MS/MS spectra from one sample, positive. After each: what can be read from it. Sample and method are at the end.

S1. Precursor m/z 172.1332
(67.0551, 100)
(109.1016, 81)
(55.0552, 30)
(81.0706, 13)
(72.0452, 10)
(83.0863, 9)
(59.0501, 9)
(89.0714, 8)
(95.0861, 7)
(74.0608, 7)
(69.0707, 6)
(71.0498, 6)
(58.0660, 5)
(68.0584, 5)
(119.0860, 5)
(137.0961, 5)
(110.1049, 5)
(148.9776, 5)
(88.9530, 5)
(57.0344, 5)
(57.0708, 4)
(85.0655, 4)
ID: The ion is C9H18NO2+. (p = 1.00). tR 2.6 min.
Fragment ions: 55.0552 = C4H7+ | 57.0344 = C3H5O+ | 57.0708 = C4H9+ | 59.0501 = C3H7O+ | 67.0551 = C5H7+ | 69.0707 = C5H9+ | 71.0498 = C4H7O+ | 81.0706 = C6H9+ (C3H9NO2 lost) | 83.0863 = C6H11+ (C3H7NO2 lost) | 85.0655 = C5H9O+ (C4H9NO lost) | 95.0861 = C7H11+ (C2H7NO2 lost) | 109.1016 = C8H13+ (CH5NO2 lost) | 119.0860 = C9H11+ (2 H2O + NH3 lost) | 137.0961 = C9H13O+ (H2O + NH3 lost)

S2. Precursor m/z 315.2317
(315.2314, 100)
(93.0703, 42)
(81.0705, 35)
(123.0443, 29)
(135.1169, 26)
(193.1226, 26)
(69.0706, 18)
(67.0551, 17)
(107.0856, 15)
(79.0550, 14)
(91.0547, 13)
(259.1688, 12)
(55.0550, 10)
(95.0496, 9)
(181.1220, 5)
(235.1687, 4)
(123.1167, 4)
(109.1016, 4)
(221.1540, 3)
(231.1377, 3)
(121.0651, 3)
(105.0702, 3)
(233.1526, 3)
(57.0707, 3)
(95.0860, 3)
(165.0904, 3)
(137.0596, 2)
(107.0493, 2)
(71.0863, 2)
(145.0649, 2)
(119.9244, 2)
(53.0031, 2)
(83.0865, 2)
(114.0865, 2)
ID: Ion C21H31O2+, likely [M+H]+ of C21H30O2; structure open. (p = 0.97). tR 2.6 min.
Fragment ions: 53.0031 = C3HO+ | 55.0550 = C4H7+ | 57.0707 = C4H9+ | 67.0551 = C5H7+ | 69.0706 = C5H9+ | 71.0863 = C5H11+ | 79.0550 = C6H7+ | 81.0705 = C6H9+ | 83.0865 = C6H11+ | 91.0547 = C7H7+ | 93.0703 = C7H9+ | 95.0496 = C6H7O+ | 95.0860 = C7H11+ | 105.0702 = C8H9+ | 107.0493 = C7H7O+ | 107.0856 = C8H11+ | 109.1016 = C8H13+ | 121.0651 = C8H9O+ | 123.0443 = C7H7O2+ | 123.1167 = C9H15+ | 135.1169 = C10H15+ | 137.0596 = C8H9O2+ | 145.0649 = C10H9O+ | 165.0904 = C10H13O2+ | 181.1220 = C11H17O2+ | 193.1226 = C12H17O2+ | 221.1540 = C14H21O2+ (C7H10 lost) | 231.1377 = C15H19O2+ (C6H12 lost) | 315.2314 = C21H31O2+ (precursor)
Chance of each structure for C21H30O2 [M+H]+: delta9-Tetrahydrocannabinol, CCCCCc1cc(O)c2c(c1)OC(C)(C)C1CCC(C)=CC21: 0.16 | Cannabidiol, C=C(C)C1CCC(C)=CC1c1c(O)cc(CCCCC)cc1O: 0.14 | C=C(C)C1CC(C)C=CC1c1c(O)cc(CCCCC)cc1O: 0.04 | C=C(C)C1CCC=C(C)C1c1c(O)cc(CCCCC)cc1O: 0.04 | not listed: 0.62

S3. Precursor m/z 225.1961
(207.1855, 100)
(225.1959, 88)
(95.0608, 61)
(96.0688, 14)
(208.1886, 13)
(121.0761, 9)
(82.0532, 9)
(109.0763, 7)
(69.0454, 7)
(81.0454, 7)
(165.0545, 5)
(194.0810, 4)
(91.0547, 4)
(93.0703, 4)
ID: Ion C13H25N2O+, likely [M+H]+ of C13H24N2O; structure open. (p = 0.99). tR 2.6 min.
Fragment ions: 69.0454 = C3H5N2+ | 81.0454 = C4H5N2+ | 91.0547 = C7H7+ | 93.0703 = C7H9+ | 95.0608 = C5H7N2+ | 109.0763 = C6H9N2+ | 121.0761 = C7H9N2+ | 207.1855 = C13H23N2+ (H2O lost) | 225.1959 = C13H25N2O+ (precursor)
Chance of each structure for C13H24N2O [M+H]+: 1-(1H-imidazol-2-yl)decan-1-ol, CCCCCCCCCC(O)c1ncc[nH]1: 0.31 | not listed: 0.69

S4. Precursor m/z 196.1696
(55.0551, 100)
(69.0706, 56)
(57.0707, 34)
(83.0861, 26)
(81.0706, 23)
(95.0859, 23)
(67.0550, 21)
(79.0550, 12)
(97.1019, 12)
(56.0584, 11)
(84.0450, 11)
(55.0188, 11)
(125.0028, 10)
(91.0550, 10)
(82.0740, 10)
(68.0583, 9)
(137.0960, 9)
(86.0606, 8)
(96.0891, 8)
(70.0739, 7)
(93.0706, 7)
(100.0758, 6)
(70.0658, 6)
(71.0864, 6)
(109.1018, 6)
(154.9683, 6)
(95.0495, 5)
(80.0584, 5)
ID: The ion is C12H22NO+. (p = 1.00). tR 2.6 min.
Fragment ions: 55.0188 = C3H3O+ | 55.0551 = C4H7+ | 57.0707 = C4H9+ | 67.0550 = C5H7+ | 69.0706 = C5H9+ | 70.0658 = C4H8N+ | 71.0864 = C5H11+ | 79.0550 = C6H7+ | 81.0706 = C6H9+ | 83.0861 = C6H11+ | 84.0450 = C4H6NO+ | 86.0606 = C4H8NO+ | 91.0550 = C7H7+ | 93.0706 = C7H9+ | 95.0495 = C6H7O+ | 95.0859 = C7H11+ | 97.1019 = C7H13+ (C5H9NO lost) | 100.0758 = C5H10NO+ (C7H12 lost) | 109.1018 = C8H13+ (C4H9NO lost) | 137.0960 = C9H13O+ (C3H9N lost)

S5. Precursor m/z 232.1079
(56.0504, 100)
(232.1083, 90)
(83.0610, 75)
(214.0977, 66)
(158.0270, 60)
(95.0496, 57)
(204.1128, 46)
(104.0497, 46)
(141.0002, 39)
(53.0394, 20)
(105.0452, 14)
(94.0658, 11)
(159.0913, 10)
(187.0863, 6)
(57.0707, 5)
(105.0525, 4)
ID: [M+H]+ of C12H13N3O2: 4-Formylaminoantipyrine, Cc1c(NC=O)c(=O)n(-c2ccccc2)n1C. Class: Azoles. (p = 1.00). tR 2.6 min.
Fragment ions: 53.0394 = C4H5+ | 56.0504 = C3H6N+ | 57.0707 = C4H9+ | 83.0610 = C4H7N2+ | 94.0658 = C6H8N+ | 95.0496 = C6H7O+ | 104.0497 = C7H6N+ | 105.0452 = C6H5N2+ | 159.0913 = C10H11N2+ (C2H3NO2 lost) | 187.0863 = C11H11N2O+ (CH3NO lost) | 204.1128 = C11H14N3O+ (CO lost) | 214.0977 = C12H12N3O+ (H2O lost) | 232.1083 = C12H14N3O2+ (precursor)
Chance of each structure for C12H13N3O2 [M+H]+: 4-Formylaminoantipyrine, Cc1c(NC=O)c(=O)n(-c2ccccc2)n1C: 1.00 | not listed: 0.00

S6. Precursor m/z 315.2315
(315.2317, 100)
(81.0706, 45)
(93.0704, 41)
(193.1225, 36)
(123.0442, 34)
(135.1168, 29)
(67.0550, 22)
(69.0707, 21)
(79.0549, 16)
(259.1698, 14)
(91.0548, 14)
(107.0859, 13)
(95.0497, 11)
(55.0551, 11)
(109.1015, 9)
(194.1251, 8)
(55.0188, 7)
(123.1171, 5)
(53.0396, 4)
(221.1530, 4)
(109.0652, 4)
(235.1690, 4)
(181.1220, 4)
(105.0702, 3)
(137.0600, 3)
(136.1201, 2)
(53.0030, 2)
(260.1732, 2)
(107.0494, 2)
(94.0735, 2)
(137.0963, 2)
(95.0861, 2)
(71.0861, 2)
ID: Ion C21H31O2+, likely [M+H]+ of C21H30O2; structure open. (p = 0.97). tR 2.6 min.
Fragment ions: 53.0030 = C3HO+ | 53.0396 = C4H5+ | 55.0188 = C3H3O+ | 55.0551 = C4H7+ | 67.0550 = C5H7+ | 69.0707 = C5H9+ | 71.0861 = C5H11+ | 79.0549 = C6H7+ | 81.0706 = C6H9+ | 91.0548 = C7H7+ | 93.0704 = C7H9+ | 95.0497 = C6H7O+ | 95.0861 = C7H11+ | 105.0702 = C8H9+ | 107.0494 = C7H7O+ | 107.0859 = C8H11+ | 109.0652 = C7H9O+ | 109.1015 = C8H13+ | 123.0442 = C7H7O2+ | 123.1171 = C9H15+ | 135.1168 = C10H15+ | 137.0600 = C8H9O2+ | 137.0963 = C9H13O+ | 181.1220 = C11H17O2+ | 193.1225 = C12H17O2+ | 235.1690 = C15H23O2+ (C6H8 lost) | 259.1698 = C17H23O2+ (C4H8 lost) | 315.2317 = C21H31O2+ (precursor)
Chance of each structure for C21H30O2 [M+H]+: delta9-Tetrahydrocannabinol, CCCCCc1cc(O)c2c(c1)OC(C)(C)C1CCC(C)=CC21: 0.16 | Cannabidiol, C=C(C)C1CCC(C)=CC1c1c(O)cc(CCCCC)cc1O: 0.14 | C=C(C)C1CC(C)C=CC1c1c(O)cc(CCCCC)cc1O: 0.04 | C=C(C)C1CCC=C(C)C1c1c(O)cc(CCCCC)cc1O: 0.04 | not listed: 0.62

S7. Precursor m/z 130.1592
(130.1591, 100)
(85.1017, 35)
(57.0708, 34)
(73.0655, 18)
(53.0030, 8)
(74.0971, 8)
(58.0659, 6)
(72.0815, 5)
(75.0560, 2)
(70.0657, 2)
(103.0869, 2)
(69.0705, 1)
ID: The ion is C8H20N+. Class: Organonitrogen compounds. (p = 0.97). tR 2.6 min.
Fragment ions: 57.0708 = C4H9+ (C4H11N lost) | 58.0659 = C3H8N+ (C5H12 lost) | 69.0705 = C5H9+ (C3H11N lost) | 72.0815 = C4H10N+ (C4H10 lost) | 74.0971 = C4H12N+ (C4H8 lost) | 85.1017 = C6H13+ (C2H7N lost) | 130.1591 = C8H20N+ (precursor)

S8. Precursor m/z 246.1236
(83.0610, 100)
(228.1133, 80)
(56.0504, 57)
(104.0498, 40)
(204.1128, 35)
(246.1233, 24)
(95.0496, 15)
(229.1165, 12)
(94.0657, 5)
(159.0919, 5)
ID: Putatively 4-Acetamidoantipyrine (C13H15N3O2, [M+H]+): CC(=O)Nc1c(C)n(C)n(-c2ccccc2)c1=O A positional isomer or stereoisomer could give the same spectrum. Compound class: Organoheterocyclic compounds / Azoles. tR 2.6 min.
Fragment ions: 56.0504 = C3H6N+ | 83.0610 = C4H7N2+ | 94.0657 = C6H8N+ | 95.0496 = C6H7O+ | 104.0498 = C7H6N+ | 159.0919 = C10H11N2+ (C3H5NO2 lost) | 204.1128 = C11H14N3O+ (C2H2O lost) | 228.1133 = C13H14N3O+ (H2O lost) | 246.1233 = C13H16N3O2+ (precursor)

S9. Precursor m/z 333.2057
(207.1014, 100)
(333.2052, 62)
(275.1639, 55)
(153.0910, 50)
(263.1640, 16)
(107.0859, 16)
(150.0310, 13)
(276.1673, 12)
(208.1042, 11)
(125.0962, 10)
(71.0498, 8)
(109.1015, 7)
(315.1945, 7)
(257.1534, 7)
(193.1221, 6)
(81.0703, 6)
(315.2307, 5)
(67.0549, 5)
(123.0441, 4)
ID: Ion C20H29O4+, likely [M+H]+ of C20H28O4; structure open. Class: Benzopyrans. (p = 0.97). tR 2.6 min.
Fragment ions: 67.0549 = C5H7+ | 71.0498 = C4H7O+ | 81.0703 = C6H9+ | 107.0859 = C8H11+ | 109.1015 = C8H13+ | 123.0441 = C7H7O2+ | 125.0962 = C8H13O+ | 150.0310 = C8H6O3+• | 153.0910 = C9H13O2+ | 193.1221 = C12H17O2+ | 207.1014 = C12H15O3+ | 257.1534 = C17H21O2+ (C3H8O2 lost) | 263.1640 = C16H23O3+ (C4H6O lost) | 275.1639 = C17H23O3+ (C3H6O lost) | 333.2052 = C20H29O4+ (precursor)
Chance of each structure for C20H28O4 [M+H]+: Cannabichromanon, CCCCCc1cc(O)c2c(c1)OC(C)(C)C(CCC(C)=O)C2=O: 0.53 | not listed: 0.47

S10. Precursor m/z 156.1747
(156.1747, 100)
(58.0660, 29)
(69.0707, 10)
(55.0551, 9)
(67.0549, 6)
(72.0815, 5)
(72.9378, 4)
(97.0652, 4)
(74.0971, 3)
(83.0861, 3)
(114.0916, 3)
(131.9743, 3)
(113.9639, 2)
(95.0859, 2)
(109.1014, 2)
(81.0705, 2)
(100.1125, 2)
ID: The ion is C10H22N+. (p = 0.99). tR 2.7 min.
Fragment ions: 55.0551 = C4H7+ | 58.0660 = C3H8N+ (C7H14 lost) | 67.0549 = C5H7+ (C5H15N lost) | 69.0707 = C5H9+ (C5H13N lost) | 72.0815 = C4H10N+ (C6H12 lost) | 74.0971 = C4H12N+ (C6H10 lost) | 81.0705 = C6H9+ (C4H13N lost) | 83.0861 = C6H11+ (C4H11N lost) | 100.1125 = C6H14N+ (C4H8 lost) | 156.1747 = C10H22N+ (precursor)

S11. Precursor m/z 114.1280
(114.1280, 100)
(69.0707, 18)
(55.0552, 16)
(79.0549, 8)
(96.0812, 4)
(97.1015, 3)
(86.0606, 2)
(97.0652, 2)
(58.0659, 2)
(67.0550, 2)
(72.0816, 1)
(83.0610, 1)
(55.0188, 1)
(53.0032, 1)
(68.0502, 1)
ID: The ion is C7H16N+. (p = 1.00). tR 2.7 min.
Fragment ions: 55.0552 = C4H7+ (C3H9N lost) | 58.0659 = C3H8N+ (C4H8 lost) | 69.0707 = C5H9+ (C2H7N lost) | 72.0816 = C4H10N+ (C3H6 lost) | 97.1015 = C7H13+ (NH3 lost) | 114.1280 = C7H16N+ (precursor)

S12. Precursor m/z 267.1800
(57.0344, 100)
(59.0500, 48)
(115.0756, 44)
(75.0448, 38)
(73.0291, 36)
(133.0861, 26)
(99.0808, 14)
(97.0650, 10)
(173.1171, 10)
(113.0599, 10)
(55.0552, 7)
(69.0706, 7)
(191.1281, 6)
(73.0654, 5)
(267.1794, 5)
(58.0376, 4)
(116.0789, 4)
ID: Ion C12H27O6+, likely [M+H]+ of C12H26O6; structure open. (p = 1.00). tR 2.7 min.
Fragment ions: 55.0552 = C4H7+ | 57.0344 = C3H5O+ | 59.0500 = C3H7O+ | 69.0706 = C5H9+ | 73.0291 = C3H5O2+ | 73.0654 = C4H9O+ | 75.0448 = C3H7O2+ | 97.0650 = C6H9O+ | 99.0808 = C6H11O+ | 113.0599 = C6H9O2+ | 115.0756 = C6H11O2+ | 133.0861 = C6H13O3+ | 173.1171 = C9H17O3+ (C3H10O3 lost) | 191.1281 = C9H19O4+ (C3H8O2 lost) | 267.1794 = C12H27O6+ (precursor)
Chance of each structure for C12H26O6 [M+H]+: 1-[2,3-bis(2-hydroxypropoxy)propoxy]propan-2-ol, CC(O)COCC(COCC(C)O)OCC(C)O: 0.09 | 3-[2,3-bis(3-hydroxypropoxy)propoxy]propan-1-ol, OCCCOCC(COCCCO)OCCCO: 0.06 | not listed: 0.85

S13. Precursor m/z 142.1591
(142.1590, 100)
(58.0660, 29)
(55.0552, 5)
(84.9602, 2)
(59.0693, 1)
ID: The ion is C9H20N+. (p = 0.99). tR 2.7 min.
Fragment ions: 55.0552 = C4H7+ (C5H13N lost) | 58.0660 = C3H8N+ (C6H12 lost) | 142.1590 = C9H20N+ (precursor)

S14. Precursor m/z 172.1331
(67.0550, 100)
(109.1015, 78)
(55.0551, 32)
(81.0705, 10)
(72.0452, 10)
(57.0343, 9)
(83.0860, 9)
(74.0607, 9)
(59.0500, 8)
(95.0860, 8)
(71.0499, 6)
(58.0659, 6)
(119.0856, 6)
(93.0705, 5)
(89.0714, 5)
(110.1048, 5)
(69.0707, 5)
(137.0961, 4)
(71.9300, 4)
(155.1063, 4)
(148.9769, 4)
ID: The ion is C9H18NO2+. (p = 1.00). tR 2.7 min.
Fragment ions: 55.0551 = C4H7+ | 57.0343 = C3H5O+ | 59.0500 = C3H7O+ | 67.0550 = C5H7+ | 69.0707 = C5H9+ | 71.0499 = C4H7O+ | 81.0705 = C6H9+ (C3H9NO2 lost) | 83.0860 = C6H11+ (C3H7NO2 lost) | 93.0705 = C7H9+ (C2H9NO2 lost) | 95.0860 = C7H11+ (C2H7NO2 lost) | 109.1015 = C8H13+ (CH5NO2 lost) | 119.0856 = C9H11+ (2 H2O + NH3 lost) | 137.0961 = C9H13O+ (H2O + NH3 lost) | 155.1063 = C9H15O2+ (NH3 lost)

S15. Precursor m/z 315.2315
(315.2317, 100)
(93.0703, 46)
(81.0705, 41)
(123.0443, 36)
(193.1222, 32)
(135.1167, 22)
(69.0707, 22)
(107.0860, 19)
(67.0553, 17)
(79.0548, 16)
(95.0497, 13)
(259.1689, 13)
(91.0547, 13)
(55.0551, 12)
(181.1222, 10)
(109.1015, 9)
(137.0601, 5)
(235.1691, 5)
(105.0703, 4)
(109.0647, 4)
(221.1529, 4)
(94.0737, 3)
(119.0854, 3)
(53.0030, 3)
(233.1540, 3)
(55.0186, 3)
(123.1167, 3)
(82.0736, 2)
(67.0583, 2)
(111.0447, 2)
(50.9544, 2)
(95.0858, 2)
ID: Ion C21H31O2+, likely [M+H]+ of C21H30O2; structure open. (p = 0.97). tR 2.7 min.
Fragment ions: 53.0030 = C3HO+ | 55.0186 = C3H3O+ | 55.0551 = C4H7+ | 67.0553 = C5H7+ | 69.0707 = C5H9+ | 79.0548 = C6H7+ | 81.0705 = C6H9+ | 91.0547 = C7H7+ | 93.0703 = C7H9+ | 95.0497 = C6H7O+ | 95.0858 = C7H11+ | 105.0703 = C8H9+ | 107.0860 = C8H11+ | 109.0647 = C7H9O+ | 109.1015 = C8H13+ | 111.0447 = C6H7O2+ | 119.0854 = C9H11+ | 123.0443 = C7H7O2+ | 123.1167 = C9H15+ | 135.1167 = C10H15+ | 137.0601 = C8H9O2+ | 181.1222 = C11H17O2+ | 193.1222 = C12H17O2+ | 233.1540 = C15H21O2+ (C6H10 lost) | 235.1691 = C15H23O2+ (C6H8 lost) | 259.1689 = C17H23O2+ (C4H8 lost) | 315.2317 = C21H31O2+ (precursor)
Chance of each structure for C21H30O2 [M+H]+: delta9-Tetrahydrocannabinol, CCCCCc1cc(O)c2c(c1)OC(C)(C)C1CCC(C)=CC21: 0.16 | Cannabidiol, C=C(C)C1CCC(C)=CC1c1c(O)cc(CCCCC)cc1O: 0.14 | C=C(C)C1CC(C)C=CC1c1c(O)cc(CCCCC)cc1O: 0.04 | C=C(C)C1CCC=C(C)C1c1c(O)cc(CCCCC)cc1O: 0.04 | not listed: 0.62

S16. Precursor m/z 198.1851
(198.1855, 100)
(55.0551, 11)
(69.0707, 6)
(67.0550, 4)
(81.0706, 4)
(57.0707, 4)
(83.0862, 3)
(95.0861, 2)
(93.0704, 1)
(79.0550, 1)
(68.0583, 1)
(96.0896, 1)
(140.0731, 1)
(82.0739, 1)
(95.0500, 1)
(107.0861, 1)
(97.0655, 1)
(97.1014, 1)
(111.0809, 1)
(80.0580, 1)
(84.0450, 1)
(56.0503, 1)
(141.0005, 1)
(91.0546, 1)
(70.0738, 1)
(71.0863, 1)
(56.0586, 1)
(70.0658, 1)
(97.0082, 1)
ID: The ion is C12H24NO+. (p = 1.00). tR 2.7 min.
Fragment ions: 55.0551 = C4H7+ | 56.0503 = C3H6N+ | 57.0707 = C4H9+ | 67.0550 = C5H7+ | 69.0707 = C5H9+ | 70.0658 = C4H8N+ | 71.0863 = C5H11+ | 79.0550 = C6H7+ | 81.0706 = C6H9+ | 83.0862 = C6H11+ | 84.0450 = C4H6NO+ | 91.0546 = C7H7+ | 93.0704 = C7H9+ | 95.0500 = C6H7O+ | 95.0861 = C7H11+ | 97.0655 = C6H9O+ | 97.1014 = C7H13+ | 107.0861 = C8H11+ (C4H13NO lost) | 111.0809 = C7H11O+ (C5H13N lost) | 198.1855 = C12H24NO+ (precursor)

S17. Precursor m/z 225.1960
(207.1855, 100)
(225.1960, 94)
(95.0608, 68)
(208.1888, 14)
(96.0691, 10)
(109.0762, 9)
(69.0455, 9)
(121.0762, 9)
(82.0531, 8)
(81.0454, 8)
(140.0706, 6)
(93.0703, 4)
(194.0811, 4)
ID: Ion C13H25N2O+, likely [M+H]+ of C13H24N2O; structure open. (p = 0.98). tR 2.7 min.
Fragment ions: 69.0455 = C3H5N2+ | 81.0454 = C4H5N2+ | 93.0703 = C7H9+ | 95.0608 = C5H7N2+ | 109.0762 = C6H9N2+ | 121.0762 = C7H9N2+ | 207.1855 = C13H23N2+ (H2O lost) | 225.1960 = C13H25N2O+ (precursor)
Chance of each structure for C13H24N2O [M+H]+: 1-(1H-imidazol-2-yl)decan-1-ol, CCCCCCCCCC(O)c1ncc[nH]1: 0.31 | not listed: 0.69

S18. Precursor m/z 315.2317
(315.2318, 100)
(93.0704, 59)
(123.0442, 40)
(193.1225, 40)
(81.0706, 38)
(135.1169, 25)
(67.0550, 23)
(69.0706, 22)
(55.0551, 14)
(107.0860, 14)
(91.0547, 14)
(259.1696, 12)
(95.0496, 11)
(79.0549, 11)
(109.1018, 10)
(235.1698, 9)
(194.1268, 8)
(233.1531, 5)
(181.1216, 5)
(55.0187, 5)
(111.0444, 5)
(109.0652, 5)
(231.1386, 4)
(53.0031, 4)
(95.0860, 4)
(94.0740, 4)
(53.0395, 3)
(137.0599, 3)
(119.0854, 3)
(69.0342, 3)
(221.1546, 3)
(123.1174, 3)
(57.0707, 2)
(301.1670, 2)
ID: Ion C21H31O2+, likely [M+H]+ of C21H30O2; structure open. (p = 0.97). tR 2.8 min.
Fragment ions: 53.0031 = C3HO+ | 53.0395 = C4H5+ | 55.0187 = C3H3O+ | 55.0551 = C4H7+ | 57.0707 = C4H9+ | 67.0550 = C5H7+ | 69.0342 = C4H5O+ | 69.0706 = C5H9+ | 79.0549 = C6H7+ | 81.0706 = C6H9+ | 91.0547 = C7H7+ | 93.0704 = C7H9+ | 95.0496 = C6H7O+ | 95.0860 = C7H11+ | 107.0860 = C8H11+ | 109.0652 = C7H9O+ | 109.1018 = C8H13+ | 111.0444 = C6H7O2+ | 119.0854 = C9H11+ | 123.0442 = C7H7O2+ | 123.1174 = C9H15+ | 135.1169 = C10H15+ | 137.0599 = C8H9O2+ | 193.1225 = C12H17O2+ | 221.1546 = C14H21O2+ (C7H10 lost) | 231.1386 = C15H19O2+ (C6H12 lost) | 235.1698 = C15H23O2+ (C6H8 lost) | 259.1696 = C17H23O2+ (C4H8 lost) | 315.2318 = C21H31O2+ (precursor)
Chance of each structure for C21H30O2 [M+H]+: delta9-Tetrahydrocannabinol, CCCCCc1cc(O)c2c(c1)OC(C)(C)C1CCC(C)=CC21: 0.16 | Cannabidiol, C=C(C)C1CCC(C)=CC1c1c(O)cc(CCCCC)cc1O: 0.14 | C=C(C)C1CC(C)C=CC1c1c(O)cc(CCCCC)cc1O: 0.04 | C=C(C)C1CCC=C(C)C1c1c(O)cc(CCCCC)cc1O: 0.04 | not listed: 0.62

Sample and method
Study organism: Water
Study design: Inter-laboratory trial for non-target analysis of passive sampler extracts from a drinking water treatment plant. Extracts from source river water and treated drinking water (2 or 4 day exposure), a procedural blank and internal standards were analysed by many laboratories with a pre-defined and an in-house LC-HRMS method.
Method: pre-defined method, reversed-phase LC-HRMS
Material: river water passive sampler extract
